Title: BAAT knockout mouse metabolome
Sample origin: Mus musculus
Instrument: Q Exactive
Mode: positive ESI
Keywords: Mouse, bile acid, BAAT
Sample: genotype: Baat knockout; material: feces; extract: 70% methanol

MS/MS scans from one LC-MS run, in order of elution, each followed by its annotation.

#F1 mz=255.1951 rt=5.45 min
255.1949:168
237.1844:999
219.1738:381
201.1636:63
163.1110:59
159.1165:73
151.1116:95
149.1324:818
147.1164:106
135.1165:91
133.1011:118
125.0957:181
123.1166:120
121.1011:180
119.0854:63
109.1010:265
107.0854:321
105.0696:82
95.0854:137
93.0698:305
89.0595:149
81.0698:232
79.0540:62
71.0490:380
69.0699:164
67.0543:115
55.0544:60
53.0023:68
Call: The ion is C15H27O3+.
Peak formulas, by exact mass: 255.1949: C15H27O3+ precursor; 237.1844: C15H25O2+ (loss of H2O); 219.1738: C15H23O+ (loss of 2 H2O); 201.1636: C15H21+ (loss of 3 H2O); 159.1165: C12H15+ (loss of C3H12O3); 151.1116: C10H15O+; 149.1324: C11H17+; 135.1165: C10H15+; 133.1011: C10H13+; 125.0957: C8H13O+; 123.1166: C9H15+; 119.0854: C9H11+; 109.1010: C8H13+; 107.0854: C8H11+; 105.0696: C8H9+; 95.0854: C7H11+; 93.0698: C7H9+; 81.0698: C6H9+; 79.0540: C6H7+; 71.0490: C4H7O+; 69.0699: C5H9+; 67.0543: C5H7+; 55.0544: C4H7+; 53.0023: C3HO+

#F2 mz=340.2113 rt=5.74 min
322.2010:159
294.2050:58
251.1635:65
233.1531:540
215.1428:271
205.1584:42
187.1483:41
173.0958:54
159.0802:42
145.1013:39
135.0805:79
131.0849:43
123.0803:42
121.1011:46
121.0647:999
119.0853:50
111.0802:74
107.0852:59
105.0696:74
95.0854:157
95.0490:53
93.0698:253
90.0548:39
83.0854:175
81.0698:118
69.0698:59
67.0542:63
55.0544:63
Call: The ion is C18H30NO5+.
Peak formulas, by exact mass: 322.2010: C18H28NO4+ (loss of H2O); 294.2050: C17H28NO3+ (loss of CH2O2); 251.1635: C15H23O3+ (loss of C3H7NO2); 233.1531: C15H21O2+; 215.1428: C15H19O+; 205.1584: C14H21O+; 187.1483: C14H19+; 173.0958: C12H13O+; 159.0802: C11H11O+; 135.0805: C9H11O+; 131.0849: C10H11+; 123.0803: C8H11O+; 121.0647: C8H9O+; 119.0853: C9H11+; 111.0802: C7H11O+; 107.0852: C8H11+; 105.0696: C8H9+; 95.0854: C7H11+; 95.0490: C6H7O+; 93.0698: C7H9+; 83.0854: C6H11+; 81.0698: C6H9+; 69.0698: C5H9+; 67.0542: C5H7+; 55.0544: C4H7+

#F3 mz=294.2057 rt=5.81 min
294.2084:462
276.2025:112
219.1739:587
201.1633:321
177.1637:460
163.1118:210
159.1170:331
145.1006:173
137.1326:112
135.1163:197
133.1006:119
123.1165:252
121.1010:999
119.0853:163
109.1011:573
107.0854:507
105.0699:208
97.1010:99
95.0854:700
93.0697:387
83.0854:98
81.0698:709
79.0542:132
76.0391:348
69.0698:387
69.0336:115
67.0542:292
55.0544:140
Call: The ion is C17H28NO3+.
Peak formulas, by exact mass: 294.2084: C17H28NO3+ precursor; 219.1739: C15H23O+ (loss of C2H5NO2); 201.1633: C15H21+ (loss of C2H7NO3); 177.1637: C13H21+; 163.1118: C11H15O+; 159.1170: C12H15+; 145.1006: C11H13+; 137.1326: C10H17+; 135.1163: C10H15+; 133.1006: C10H13+; 123.1165: C9H15+; 119.0853: C9H11+; 109.1011: C8H13+; 107.0854: C8H11+; 105.0699: C8H9+; 97.1010: C7H13+; 95.0854: C7H11+; 93.0697: C7H9+; 83.0854: C6H11+; 81.0698: C6H9+; 79.0542: C6H7+; 76.0391: C2H6NO2+; 69.0698: C5H9+; 69.0336: C4H5O+; 67.0542: C5H7+; 55.0544: C4H7+

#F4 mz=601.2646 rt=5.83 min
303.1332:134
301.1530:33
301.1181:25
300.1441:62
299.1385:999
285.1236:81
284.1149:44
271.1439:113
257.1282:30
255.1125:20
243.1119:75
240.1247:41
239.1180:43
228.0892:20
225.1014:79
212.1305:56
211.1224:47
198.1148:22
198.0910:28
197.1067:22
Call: The ion is C33H37N4O7+. Likely class: Tetrapyrroles and derivatives.
Peak formulas, by exact mass: 303.1332: C16H19N2O4+; 299.1385: C17H19N2O3+; 285.1236: C16H17N2O3+; 271.1439: C16H19N2O2+; 243.1119: C14H15N2O2+; 239.1180: C15H15N2O+; 225.1014: C14H13N2O+; 211.1224: C14H15N2+

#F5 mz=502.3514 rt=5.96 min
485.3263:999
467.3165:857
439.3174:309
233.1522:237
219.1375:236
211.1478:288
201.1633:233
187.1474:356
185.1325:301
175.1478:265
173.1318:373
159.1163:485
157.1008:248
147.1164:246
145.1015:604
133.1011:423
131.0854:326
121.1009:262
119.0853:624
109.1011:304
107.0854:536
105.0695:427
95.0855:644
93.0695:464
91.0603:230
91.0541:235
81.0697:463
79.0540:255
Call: Ion C30H48NO5+, likely [M+NH4]+ of C30H44O5; structure open.
Peak formulas, by exact mass: 485.3263: C30H45O5+ (loss of NH3); 467.3165: C30H43O4+ (loss of H2O + NH3); 219.1375: C14H19O2+; 211.1478: C16H19+; 201.1633: C15H21+; 187.1474: C14H19+; 185.1325: C14H17+; 175.1478: C13H19+; 173.1318: C13H17+; 159.1163: C12H15+; 157.1008: C12H13+; 147.1164: C11H15+; 145.1015: C11H13+; 133.1011: C10H13+; 131.0854: C10H11+; 119.0853: C9H11+; 109.1011: C8H13+; 107.0854: C8H11+; 105.0695: C8H9+; 95.0855: C7H11+; 93.0695: C7H9+; 91.0541: C7H7+; 81.0697: C6H9+; 79.0540: C6H7+

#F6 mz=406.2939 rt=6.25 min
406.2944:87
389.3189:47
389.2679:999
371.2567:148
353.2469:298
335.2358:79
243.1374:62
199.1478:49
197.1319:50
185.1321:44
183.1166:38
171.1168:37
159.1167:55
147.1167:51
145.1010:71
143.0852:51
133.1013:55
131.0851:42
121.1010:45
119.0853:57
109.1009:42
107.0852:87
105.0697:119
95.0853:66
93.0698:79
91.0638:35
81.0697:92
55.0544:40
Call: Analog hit: Digitoxigenin | CC12CCC(O)CC1CCC1C2CCC2(C)C(C3=CC(=O)OC3)CCC12O | [M+NH4]+ | delta +14.0157 | +CH2. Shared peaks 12, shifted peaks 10. So [M+NH4]+ of C24H36O4. Treat the relationship as a lead only.
Peak formulas, by exact mass: 406.2944: C24H40NO4+ precursor; 389.2679: C24H37O4+ (loss of NH3); 371.2567: C24H35O3+ (loss of H2O + NH3); 353.2469: C24H33O2+ (loss of 2 H2O + NH3); 335.2358: C24H31O+ (loss of H9NO3); 199.1478: C15H19+; 185.1321: C14H17+; 171.1168: C13H15+; 159.1167: C12H15+; 147.1167: C11H15+; 145.1010: C11H13+; 143.0852: C11H11+; 133.1013: C10H13+; 131.0851: C10H11+; 119.0853: C9H11+; 109.1009: C8H13+; 107.0852: C8H11+; 105.0697: C8H9+; 95.0853: C7H11+; 93.0698: C7H9+; 81.0697: C6H9+

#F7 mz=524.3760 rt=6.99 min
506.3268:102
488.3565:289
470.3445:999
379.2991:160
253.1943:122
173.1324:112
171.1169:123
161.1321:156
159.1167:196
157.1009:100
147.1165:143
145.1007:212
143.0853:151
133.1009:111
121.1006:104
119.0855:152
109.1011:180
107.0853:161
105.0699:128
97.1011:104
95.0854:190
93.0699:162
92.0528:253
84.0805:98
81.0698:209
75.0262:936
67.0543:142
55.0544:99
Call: Ion C30H54NO4S+, likely [M+H]+ of C30H53NO4S; structure open.
Peak formulas, by exact mass: 488.3565: C30H50NO2S+ (loss of 2 H2O); 470.3445: C30H48NOS+ (loss of 3 H2O); 379.2991: C27H39O+; 253.1943: C19H25+; 173.1324: C13H17+; 171.1169: C13H15+; 161.1321: C12H17+; 159.1167: C12H15+; 157.1009: C12H13+; 147.1165: C11H15+; 145.1007: C11H13+; 143.0853: C11H11+; 133.1009: C10H13+; 119.0855: C9H11+; 109.1011: C8H13+; 107.0853: C8H11+; 105.0699: C8H9+; 97.1011: C7H13+; 95.0854: C7H11+; 93.0699: C7H9+; 92.0528: C3H10NS+; 84.0805: C5H10N+; 81.0698: C6H9+; 75.0262: C3H7S+; 67.0543: C5H7+; 55.0544: C4H7+
Chance of each structure for C30H53NO4S [M+H]+: CSCCNC(=O)C(C)CCCC(C)C1CCC2C3C(O)CC4CC(O)CCC4(C)C3CC(O)C12C (in silico), p=0.22; none of these, p=0.78

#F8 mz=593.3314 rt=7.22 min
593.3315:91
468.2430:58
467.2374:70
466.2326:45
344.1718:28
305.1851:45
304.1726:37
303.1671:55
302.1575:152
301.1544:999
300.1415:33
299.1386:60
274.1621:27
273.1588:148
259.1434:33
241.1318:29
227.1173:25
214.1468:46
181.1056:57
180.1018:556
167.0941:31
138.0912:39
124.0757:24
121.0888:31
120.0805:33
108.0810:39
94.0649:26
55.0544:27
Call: Ion C33H45N4O6+, likely [M+H]+ of C33H44N4O6; structure open. Likely class: Tetrapyrroles and derivatives.
Peak formulas, by exact mass: 593.3315: C33H45N4O6+ precursor; 466.2326: C26H32N3O5+; 305.1851: C17H25N2O3+; 301.1544: C17H21N2O3+; 299.1386: C17H19N2O3+; 273.1588: C16H21N2O2+; 180.1018: C10H14NO2+
Chance of each structure for C33H44N4O6 [M+H]+: Urobilinogen, CCC1=C(C)C(Cc2[nH]c(Cc3[nH]c(CC4NC(=O)C(C)=C4CC)c(C)c3CCC(=O)O)c(CCC(=O)O)c2C)NC1=O, p=0.45; none of these, p=0.55

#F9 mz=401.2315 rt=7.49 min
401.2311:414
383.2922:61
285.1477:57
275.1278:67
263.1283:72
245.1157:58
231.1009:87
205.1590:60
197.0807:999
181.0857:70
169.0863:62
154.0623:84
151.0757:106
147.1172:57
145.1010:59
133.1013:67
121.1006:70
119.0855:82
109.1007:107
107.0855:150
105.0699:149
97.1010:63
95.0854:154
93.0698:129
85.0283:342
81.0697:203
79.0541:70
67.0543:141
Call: The ion is C24H33O5+.
Peak formulas, by exact mass: 401.2311: C24H33O5+ precursor; 285.1477: C18H21O3+; 275.1278: C16H19O4+; 263.1283: C15H19O4+; 231.1009: C14H15O3+; 205.1590: C14H21O+; 197.0807: C10H13O4+; 181.0857: C10H13O3+; 169.0863: C9H13O3+; 151.0757: C9H11O2+; 147.1172: C11H15+; 145.1010: C11H13+; 133.1013: C10H13+; 119.0855: C9H11+; 109.1007: C8H13+; 107.0855: C8H11+; 105.0699: C8H9+; 97.1010: C7H13+; 95.0854: C7H11+; 93.0698: C7H9+; 85.0283: C4H5O2+; 81.0697: C6H9+; 79.0541: C6H7+; 67.0543: C5H7+

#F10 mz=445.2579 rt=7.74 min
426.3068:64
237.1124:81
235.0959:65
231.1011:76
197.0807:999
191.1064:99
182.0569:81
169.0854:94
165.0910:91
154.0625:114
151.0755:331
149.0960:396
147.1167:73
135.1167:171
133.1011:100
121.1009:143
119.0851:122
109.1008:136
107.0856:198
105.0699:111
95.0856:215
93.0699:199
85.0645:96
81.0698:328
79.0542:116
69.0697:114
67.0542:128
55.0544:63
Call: The ion is C26H37O6+.
Peak formulas, by exact mass: 237.1124: C13H17O4+; 235.0959: C13H15O4+; 231.1011: C14H15O3+; 197.0807: C10H13O4+; 191.1064: C12H15O2+; 169.0854: C9H13O3+; 165.0910: C10H13O2+; 154.0625: C8H10O3+•; 151.0755: C9H11O2+; 149.0960: C10H13O+; 147.1167: C11H15+; 135.1167: C10H15+; 133.1011: C10H13+; 119.0851: C9H11+; 109.1008: C8H13+; 107.0856: C8H11+; 105.0699: C8H9+; 95.0856: C7H11+; 93.0699: C7H9+; 85.0645: C5H9O+; 81.0698: C6H9+; 79.0542: C6H7+; 69.0697: C5H9+; 67.0542: C5H7+; 55.0544: C4H7+

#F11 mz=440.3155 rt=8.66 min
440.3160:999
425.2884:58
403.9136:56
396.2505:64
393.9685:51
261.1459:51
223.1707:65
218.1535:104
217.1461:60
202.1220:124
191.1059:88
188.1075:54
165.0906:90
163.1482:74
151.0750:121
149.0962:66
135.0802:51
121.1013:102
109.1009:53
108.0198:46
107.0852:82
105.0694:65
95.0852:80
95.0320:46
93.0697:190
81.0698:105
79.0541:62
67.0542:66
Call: The ion is C28H42NO3+.
Peak formulas, by exact mass: 440.3160: C28H42NO3+ precursor; 218.1535: C14H20NO+; 217.1461: C14H19NO+•; 202.1220: C13H16NO+; 191.1059: C12H15O2+; 188.1075: C12H14NO+; 165.0906: C10H13O2+; 163.1482: C12H19+; 151.0750: C9H11O2+; 149.0962: C10H13O+; 135.0802: C9H11O+; 109.1009: C8H13+; 108.0198: C6H4O2+•; 107.0852: C8H11+; 105.0694: C8H9+; 95.0852: C7H11+; 93.0697: C7H9+; 81.0698: C6H9+; 79.0541: C6H7+; 67.0542: C5H7+
